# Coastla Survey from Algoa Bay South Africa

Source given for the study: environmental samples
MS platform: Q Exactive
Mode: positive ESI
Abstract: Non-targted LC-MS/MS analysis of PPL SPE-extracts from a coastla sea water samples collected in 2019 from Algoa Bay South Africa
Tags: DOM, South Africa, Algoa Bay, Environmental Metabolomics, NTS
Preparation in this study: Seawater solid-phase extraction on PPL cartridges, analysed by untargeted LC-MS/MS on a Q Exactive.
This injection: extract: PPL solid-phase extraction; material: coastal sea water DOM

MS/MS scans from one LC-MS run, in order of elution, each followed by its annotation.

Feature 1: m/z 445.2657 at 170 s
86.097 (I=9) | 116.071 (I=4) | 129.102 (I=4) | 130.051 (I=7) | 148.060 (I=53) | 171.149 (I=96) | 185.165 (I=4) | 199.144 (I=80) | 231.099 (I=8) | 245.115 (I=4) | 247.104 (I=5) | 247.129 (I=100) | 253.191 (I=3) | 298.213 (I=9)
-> Ion C20H37N4O7+, likely [M+H]+ of C20H36N4O7; structure open. Likely class: Polypeptides.
Chance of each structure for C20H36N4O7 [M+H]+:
  CC(C)C(N)C(=O)NC(C(=O)NC(C(=O)NC(CCC(=O)O)C(=O)O)C(C)C)C(C)C (in silico) 0.09
  CCC(C)C(NC(=O)C(NC(=O)C(N)C(C)C)C(C)C)C(=O)NC(CC(=O)O)C(=O)O 0.03
  other 0.88

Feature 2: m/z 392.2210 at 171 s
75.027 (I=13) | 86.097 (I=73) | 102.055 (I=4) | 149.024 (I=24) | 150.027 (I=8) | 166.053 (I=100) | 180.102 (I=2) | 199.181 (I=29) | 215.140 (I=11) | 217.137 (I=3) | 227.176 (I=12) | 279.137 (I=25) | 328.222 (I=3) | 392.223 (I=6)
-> Ion C17H34N3O5S+, likely [M+H]+ of C17H33N3O5S; structure open. Likely class: Polypeptides.

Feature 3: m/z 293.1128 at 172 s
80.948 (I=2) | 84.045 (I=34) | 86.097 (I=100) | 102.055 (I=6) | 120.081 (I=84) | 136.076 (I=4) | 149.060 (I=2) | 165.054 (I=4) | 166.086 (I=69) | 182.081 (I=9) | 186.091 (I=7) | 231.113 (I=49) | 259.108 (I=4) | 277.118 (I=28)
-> Peaks explained: 231.113 C13H15N2O2+, 182.081 C9H12NO3+, 166.086 C9H12NO2+, 120.081 C8H10N+, 86.097 C5H12N+, 84.045 C4H6NO+. Composition C14H17N2O5+; not identified further. Likely class: Carboxylic acids and derivatives.

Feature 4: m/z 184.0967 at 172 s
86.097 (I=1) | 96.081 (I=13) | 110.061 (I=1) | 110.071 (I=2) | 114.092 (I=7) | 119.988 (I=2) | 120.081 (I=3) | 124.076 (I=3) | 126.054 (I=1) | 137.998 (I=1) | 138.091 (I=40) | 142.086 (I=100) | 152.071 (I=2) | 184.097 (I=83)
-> Main product ions: 142.086 C7H12NO2+, 138.091 C8H12NO+, 114.092 C6H12NO+, 96.081 C6H10N+. Ion C9H14NO3+, likely [M+H]+ of C9H13NO3; structure open.

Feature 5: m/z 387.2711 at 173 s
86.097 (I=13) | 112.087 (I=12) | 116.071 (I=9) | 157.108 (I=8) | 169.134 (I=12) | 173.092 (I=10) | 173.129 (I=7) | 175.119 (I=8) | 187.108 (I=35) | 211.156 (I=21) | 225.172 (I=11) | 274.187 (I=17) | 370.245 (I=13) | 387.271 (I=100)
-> Ion C17H35N6O4+, likely [M+H]+ of C17H34N6O4; structure open. Likely class: Polypeptides.

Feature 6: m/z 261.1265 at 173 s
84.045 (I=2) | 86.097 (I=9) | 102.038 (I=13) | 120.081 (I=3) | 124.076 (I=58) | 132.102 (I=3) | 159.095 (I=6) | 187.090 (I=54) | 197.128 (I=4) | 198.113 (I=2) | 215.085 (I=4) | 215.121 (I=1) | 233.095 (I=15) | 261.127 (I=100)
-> Fragment formulas: 233.095 C9H17N2O3S+, 187.090 C8H15N2OS+, 124.076 C7H10NO+, 102.038 C4H8NS+. Best ion formula, uncertain: C11H21N2O3S+. Likely class: Carboxylic acids and derivatives.

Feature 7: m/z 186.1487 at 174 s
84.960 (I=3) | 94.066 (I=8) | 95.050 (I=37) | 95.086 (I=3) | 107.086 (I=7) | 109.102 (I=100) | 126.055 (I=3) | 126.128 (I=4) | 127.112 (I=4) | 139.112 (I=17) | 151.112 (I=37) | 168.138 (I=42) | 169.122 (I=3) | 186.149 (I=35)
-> Composition C10H20NO2+; not identified further.

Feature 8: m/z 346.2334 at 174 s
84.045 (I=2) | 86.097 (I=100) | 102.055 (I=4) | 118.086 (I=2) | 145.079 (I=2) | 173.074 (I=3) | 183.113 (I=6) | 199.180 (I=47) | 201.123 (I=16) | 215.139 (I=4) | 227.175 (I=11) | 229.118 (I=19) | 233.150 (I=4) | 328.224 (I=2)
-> Fragments: 229.118 C10H17N2O4+, 227.175 C12H23N2O2+, 201.123 C9H17N2O3+, 199.180 C11H23N2O+, 183.113 C9H15N2O2+, 86.097 C5H12N+. Ion C16H32N3O5+, likely [M+H]+ of C16H31N3O5; structure open.

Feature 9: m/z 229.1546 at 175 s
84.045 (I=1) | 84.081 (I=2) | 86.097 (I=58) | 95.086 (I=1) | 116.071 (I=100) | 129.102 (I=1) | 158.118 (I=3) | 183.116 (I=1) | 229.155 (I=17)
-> Composition C11H21N2O3+; not identified further. Likely class: Carboxylic acids and derivatives.

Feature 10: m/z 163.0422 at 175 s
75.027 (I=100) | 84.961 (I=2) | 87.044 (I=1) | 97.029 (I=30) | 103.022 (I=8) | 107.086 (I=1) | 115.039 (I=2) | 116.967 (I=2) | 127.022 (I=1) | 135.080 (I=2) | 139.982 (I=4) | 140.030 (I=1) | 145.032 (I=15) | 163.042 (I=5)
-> Fragment formulas: 145.032 C6H9O2S+, 103.022 C4H7OS+, 97.029 C5H5O2+, 75.027 C3H7S+. Composition C6H11O3S+; not identified further.
Chance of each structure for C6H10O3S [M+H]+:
  5-methylsulfanyl-3-oxopentanoic acid, CSCCC(=O)CC(=O)O 0.43
  1,2-dihydroxy-5-(methylthio)pent-1-en-3-one, CSCCC(=O)C(O)=CO 0.21
  other 0.36

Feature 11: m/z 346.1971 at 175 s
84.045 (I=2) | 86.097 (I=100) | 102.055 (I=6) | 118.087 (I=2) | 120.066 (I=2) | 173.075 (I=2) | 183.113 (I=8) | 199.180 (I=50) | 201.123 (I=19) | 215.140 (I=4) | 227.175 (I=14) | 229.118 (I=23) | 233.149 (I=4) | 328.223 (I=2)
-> Ion C15H28N3O6+, likely [M+H]+ of C15H27N3O6; structure open.
Chance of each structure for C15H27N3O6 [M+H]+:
  Leu-Asp-Val, CC(C)CC(N)C(=O)NC(CC(=O)O)C(=O)NC(C(=O)O)C(C)C 0.16
  Ile-Asp-Val, CCC(C)C(N)C(=O)NC(CC(=O)O)C(=O)NC(C(=O)O)C(C)C 0.06
  Glu-Val-Val, CC(C)C(NC(=O)C(NC(=O)C(N)CCC(=O)O)C(C)C)C(=O)O 0.05
  Asp-Leu-Val, CC(C)CC(NC(=O)C(N)CC(=O)O)C(=O)NC(C(=O)O)C(C)C 0.04
  other 0.69

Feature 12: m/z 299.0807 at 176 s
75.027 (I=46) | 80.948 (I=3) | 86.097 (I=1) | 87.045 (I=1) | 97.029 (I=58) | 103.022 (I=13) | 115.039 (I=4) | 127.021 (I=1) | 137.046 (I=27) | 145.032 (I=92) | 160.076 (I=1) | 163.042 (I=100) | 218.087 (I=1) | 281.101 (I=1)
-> [M+H]+ of 5'-Methylthioinosine (C11H14N4O4S); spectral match. CSCC1OC(n2cnc3c(=O)nc[nH]c32)C(O)C1O. (Nucleosides, nucleotides, and analogues > 5-deoxyribonucleosides)

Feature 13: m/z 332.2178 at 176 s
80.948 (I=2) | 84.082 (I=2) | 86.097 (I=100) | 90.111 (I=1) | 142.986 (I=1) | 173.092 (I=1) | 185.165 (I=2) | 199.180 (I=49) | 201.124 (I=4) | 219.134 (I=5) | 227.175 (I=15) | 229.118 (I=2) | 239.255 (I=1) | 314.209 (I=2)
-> Ion C15H30N3O5+, likely [M+H]+ of C15H29N3O5; structure open. Likely class: Polypeptides.

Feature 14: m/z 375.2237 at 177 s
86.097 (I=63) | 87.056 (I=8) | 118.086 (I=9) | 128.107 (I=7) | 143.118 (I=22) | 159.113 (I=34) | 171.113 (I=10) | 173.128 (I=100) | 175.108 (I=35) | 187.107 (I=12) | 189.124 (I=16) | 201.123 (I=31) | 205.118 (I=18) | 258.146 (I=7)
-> Ion C16H31N4O6+, likely [M+H]+ of C16H30N4O6; structure open.

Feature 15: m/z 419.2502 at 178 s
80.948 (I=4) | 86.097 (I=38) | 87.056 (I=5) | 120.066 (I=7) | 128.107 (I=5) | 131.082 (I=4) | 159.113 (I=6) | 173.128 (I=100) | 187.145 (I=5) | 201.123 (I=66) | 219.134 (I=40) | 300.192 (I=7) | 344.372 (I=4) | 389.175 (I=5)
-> Ion C18H35N4O7+, likely [M+H]+ of C18H34N4O7; structure open. Likely class: Polypeptides.

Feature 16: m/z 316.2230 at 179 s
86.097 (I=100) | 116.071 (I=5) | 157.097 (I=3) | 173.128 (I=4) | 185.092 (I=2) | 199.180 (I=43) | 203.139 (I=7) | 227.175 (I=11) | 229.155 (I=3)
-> Peaks explained: 199.180 C11H23N2O+, 86.097 C5H12N+. Ion C15H30N3O4+, likely [M+H]+ of C15H29N3O4; structure open. Likely class: Polypeptides.
Chance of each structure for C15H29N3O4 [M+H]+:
  Ile-Ile-Ala, CCC(C)C(N)C(=O)NC(C(=O)NC(C)C(=O)O)C(C)CC 0.09
  Leu-Leu-Ala, CC(C)CC(N)C(=O)NC(CC(C)C)C(=O)NC(C)C(=O)O 0.06
  Ile-Leu-Ala, CCC(C)C(N)C(=O)NC(CC(C)C)C(=O)NC(C)C(=O)O 0.06
  Leu-Ile-Ala, CCC(C)C(NC(=O)C(N)CC(C)C)C(=O)NC(C)C(=O)O 0.05
  other 0.74

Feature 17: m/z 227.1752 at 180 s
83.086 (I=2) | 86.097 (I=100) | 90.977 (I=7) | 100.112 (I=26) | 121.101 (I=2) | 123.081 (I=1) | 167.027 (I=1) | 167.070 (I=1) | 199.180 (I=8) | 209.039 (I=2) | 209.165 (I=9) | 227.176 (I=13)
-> Fragment formulas: 209.165 C12H21N2O+, 100.112 C6H14N+, 86.097 C5H12N+. Composition C12H23N2O2+; not identified further. Likely class: Carboxylic acids and derivatives.

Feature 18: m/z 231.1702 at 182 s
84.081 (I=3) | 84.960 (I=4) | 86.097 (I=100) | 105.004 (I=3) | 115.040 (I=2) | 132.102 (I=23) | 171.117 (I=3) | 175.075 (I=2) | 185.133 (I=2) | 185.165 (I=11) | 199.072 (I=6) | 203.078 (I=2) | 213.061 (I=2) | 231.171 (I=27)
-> Ion C11H23N2O3+, likely [M+H]+ of C11H22N2O3; structure open. Likely class: Carboxylic acids and derivatives.
Chance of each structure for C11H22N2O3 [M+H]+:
  CCCCNCC(=O)NC(C(=O)O)C(C)C 0.30
  Leucylvaline, CC(C)CC(N)C(=O)NC(C(=O)O)C(C)C 0.12
  H-Ile-Val-OH, CCC(C)C(N)C(=O)NC(C(=O)O)C(C)C 0.07
  Valylleucine, CC(C)CC(NC(=O)C(N)C(C)C)C(=O)O 0.04
  other 0.47

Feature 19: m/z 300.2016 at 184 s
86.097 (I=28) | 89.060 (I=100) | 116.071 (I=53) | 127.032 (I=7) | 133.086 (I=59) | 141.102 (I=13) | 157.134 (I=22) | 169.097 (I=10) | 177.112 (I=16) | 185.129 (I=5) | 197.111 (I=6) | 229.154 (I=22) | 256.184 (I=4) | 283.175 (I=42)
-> Fragments: 283.175 C12H27O7+, 133.086 C6H13O3+, 89.060 C4H9O2+. Composition C12H30NO7+; not identified further.

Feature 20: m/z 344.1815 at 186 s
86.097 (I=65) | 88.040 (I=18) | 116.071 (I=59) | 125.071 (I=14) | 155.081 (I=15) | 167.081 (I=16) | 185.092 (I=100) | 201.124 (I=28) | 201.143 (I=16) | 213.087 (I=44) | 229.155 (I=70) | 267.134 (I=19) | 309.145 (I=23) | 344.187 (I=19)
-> Ion C15H26N3O6+, likely [M+H]+ of C15H25N3O6; structure open.

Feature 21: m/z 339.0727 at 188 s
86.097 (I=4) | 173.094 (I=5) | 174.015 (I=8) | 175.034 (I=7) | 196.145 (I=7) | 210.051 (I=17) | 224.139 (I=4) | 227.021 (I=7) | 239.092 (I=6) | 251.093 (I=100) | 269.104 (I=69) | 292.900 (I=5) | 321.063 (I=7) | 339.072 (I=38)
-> Not annotated.

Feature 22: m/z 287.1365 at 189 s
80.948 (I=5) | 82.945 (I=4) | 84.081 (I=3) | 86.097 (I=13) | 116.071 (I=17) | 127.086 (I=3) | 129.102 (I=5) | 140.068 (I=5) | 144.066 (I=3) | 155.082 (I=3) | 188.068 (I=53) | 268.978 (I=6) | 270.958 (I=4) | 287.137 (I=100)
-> Ion C14H20N2NaO3+, likely [M+Na]+ of C14H20N2O3; structure open. Likely class: Carboxylic acids and derivatives.
Chance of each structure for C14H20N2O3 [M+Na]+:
  Phenylalanylvaline, CC(C)C(NC(=O)C(N)Cc1ccccc1)C(=O)O 0.14
  Valylphenylalanine, CC(C)C(N)C(=O)NC(Cc1ccccc1)C(=O)O 0.11
  CC(C)C(NC(=O)CNCc1ccccc1)C(=O)O 0.09
  other 0.66

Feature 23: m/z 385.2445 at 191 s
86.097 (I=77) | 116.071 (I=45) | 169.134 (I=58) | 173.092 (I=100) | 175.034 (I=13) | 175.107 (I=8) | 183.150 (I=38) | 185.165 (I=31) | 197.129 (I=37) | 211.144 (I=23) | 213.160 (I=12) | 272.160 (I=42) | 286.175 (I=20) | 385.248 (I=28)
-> Fragment formulas: 173.092 C7H13N2O3+, 169.134 C9H17N2O+, 86.097 C5H12N+. Ion C18H33N4O5+, likely [M+H]+ of C18H32N4O5; structure open. Likely class: Polypeptides.
Chance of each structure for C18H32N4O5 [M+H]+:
  CCC(C)C(N)C(=O)NC(C(=O)NCC(=O)N1CCCC1C(=O)O)C(C)C (in silico) 0.08
  CC(C)CC(N)C(=O)NC(C(=O)NCC(=O)N1CCCC1C(=O)O)C(C)C (in silico) 0.06
  CC(C)CC(NC(=O)C(N)C(C)C)C(=O)NCC(=O)N1CCCC1C(=O)O 0.06
  other 0.80

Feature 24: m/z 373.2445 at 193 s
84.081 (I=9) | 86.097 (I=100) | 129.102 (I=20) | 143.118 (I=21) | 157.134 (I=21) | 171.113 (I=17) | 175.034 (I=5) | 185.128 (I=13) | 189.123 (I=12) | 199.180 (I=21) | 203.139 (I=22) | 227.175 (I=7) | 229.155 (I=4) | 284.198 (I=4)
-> Ion C17H33N4O5+, likely [M+H]+ of C17H32N4O5; structure open. Likely class: Polypeptides.
Chance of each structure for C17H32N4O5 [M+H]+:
  CCC(C)C(NC(=O)C(C)NC(=O)C(N)C(C)C)C(=O)NC(C)C(=O)O 0.09
  CCC(C)C(NC(=O)C(NC(=O)C(C)N)C(C)C)C(=O)NC(C)C(=O)O 0.06
  CCC(C)C(NC(=O)CN)C(=O)NC(CC(C)C)C(=O)NC(C)C(=O)O 0.05
  other 0.80

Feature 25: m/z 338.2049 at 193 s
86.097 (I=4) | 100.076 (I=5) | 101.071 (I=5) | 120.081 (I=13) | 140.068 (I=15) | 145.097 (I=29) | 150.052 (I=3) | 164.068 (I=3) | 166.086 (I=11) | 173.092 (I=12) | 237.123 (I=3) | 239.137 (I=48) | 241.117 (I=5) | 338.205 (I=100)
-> Ion C15H29N3NaO4+, likely [M+Na]+ of C15H29N3O4; structure open. This ion alone may not settle the call.

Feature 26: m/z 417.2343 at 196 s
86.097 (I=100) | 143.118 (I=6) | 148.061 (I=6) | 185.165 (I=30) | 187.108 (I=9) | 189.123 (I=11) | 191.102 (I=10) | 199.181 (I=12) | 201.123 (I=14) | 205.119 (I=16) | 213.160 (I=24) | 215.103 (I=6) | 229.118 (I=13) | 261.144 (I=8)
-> Ion C18H33N4O7+, likely [M+H]+ of C18H32N4O7; structure open. Likely class: Polypeptides.

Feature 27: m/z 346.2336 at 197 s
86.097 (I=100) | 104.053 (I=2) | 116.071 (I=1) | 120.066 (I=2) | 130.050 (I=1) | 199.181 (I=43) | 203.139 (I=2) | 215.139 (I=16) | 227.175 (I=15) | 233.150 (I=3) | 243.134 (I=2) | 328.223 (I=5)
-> Ion C16H32N3O5+, likely [M+H]+ of C16H31N3O5; structure open. Likely class: Polypeptides.

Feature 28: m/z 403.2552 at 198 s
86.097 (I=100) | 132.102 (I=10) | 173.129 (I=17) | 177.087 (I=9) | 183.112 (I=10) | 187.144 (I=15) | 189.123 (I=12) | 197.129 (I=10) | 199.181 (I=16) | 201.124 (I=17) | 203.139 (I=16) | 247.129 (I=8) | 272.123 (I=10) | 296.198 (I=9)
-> Ion C18H35N4O6+, likely [M+H]+ of C18H34N4O6; structure open. Likely class: Polypeptides.

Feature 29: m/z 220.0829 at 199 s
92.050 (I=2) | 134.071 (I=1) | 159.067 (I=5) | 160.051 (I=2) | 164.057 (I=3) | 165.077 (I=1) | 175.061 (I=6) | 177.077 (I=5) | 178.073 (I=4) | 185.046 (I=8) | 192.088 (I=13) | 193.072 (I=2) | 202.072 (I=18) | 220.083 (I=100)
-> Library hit: CCC(=O)c1cnc2[nH]c(N)nc(=O)c2n1; C9H9N5O2; [M+H]+.

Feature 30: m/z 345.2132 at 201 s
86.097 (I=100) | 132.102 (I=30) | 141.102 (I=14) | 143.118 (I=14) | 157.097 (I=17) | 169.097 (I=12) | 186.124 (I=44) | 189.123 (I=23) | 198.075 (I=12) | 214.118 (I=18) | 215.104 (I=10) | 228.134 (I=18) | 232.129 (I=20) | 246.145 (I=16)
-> Ion C15H29N4O5+, likely [M+H]+ of C15H28N4O5; structure open.

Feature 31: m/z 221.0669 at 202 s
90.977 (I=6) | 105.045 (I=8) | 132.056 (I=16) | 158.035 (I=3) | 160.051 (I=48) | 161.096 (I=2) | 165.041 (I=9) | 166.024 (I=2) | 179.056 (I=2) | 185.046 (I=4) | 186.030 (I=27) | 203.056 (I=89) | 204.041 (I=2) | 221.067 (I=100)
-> Fragment formulas: 203.056 C9H7N4O2+, 160.051 C8H6N3O+, 132.056 C7H6N3+. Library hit: 6-propionylpteridine-2,4(1H,3H)-dione; C9H8N4O3; [M+H]+; CCC(=O)c1cnc2[nH]c(=O)[nH]c(=O)c2n1. Belongs to Organoheterocyclic compounds / Pteridines and derivatives.

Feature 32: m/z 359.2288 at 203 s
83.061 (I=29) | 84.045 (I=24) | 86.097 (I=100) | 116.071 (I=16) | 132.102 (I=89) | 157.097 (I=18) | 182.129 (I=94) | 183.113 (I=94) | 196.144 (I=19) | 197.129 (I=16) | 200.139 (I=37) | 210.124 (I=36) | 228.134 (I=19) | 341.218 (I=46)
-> Main product ions: 182.129 C9H16N3O+, 86.097 C5H12N+. Ion C16H31N4O5+, likely [M+H]+ of C16H30N4O5; structure open.

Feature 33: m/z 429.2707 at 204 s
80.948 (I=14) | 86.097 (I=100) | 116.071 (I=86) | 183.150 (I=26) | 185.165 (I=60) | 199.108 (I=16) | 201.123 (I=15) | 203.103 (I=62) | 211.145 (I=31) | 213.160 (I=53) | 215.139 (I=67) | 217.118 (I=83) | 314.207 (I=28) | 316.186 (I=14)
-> Assigned ions: 217.118 C9H17N2O4+, 116.071 C5H10NO2+, 86.097 C5H12N+. Composition C20H37N4O6+; not identified further.
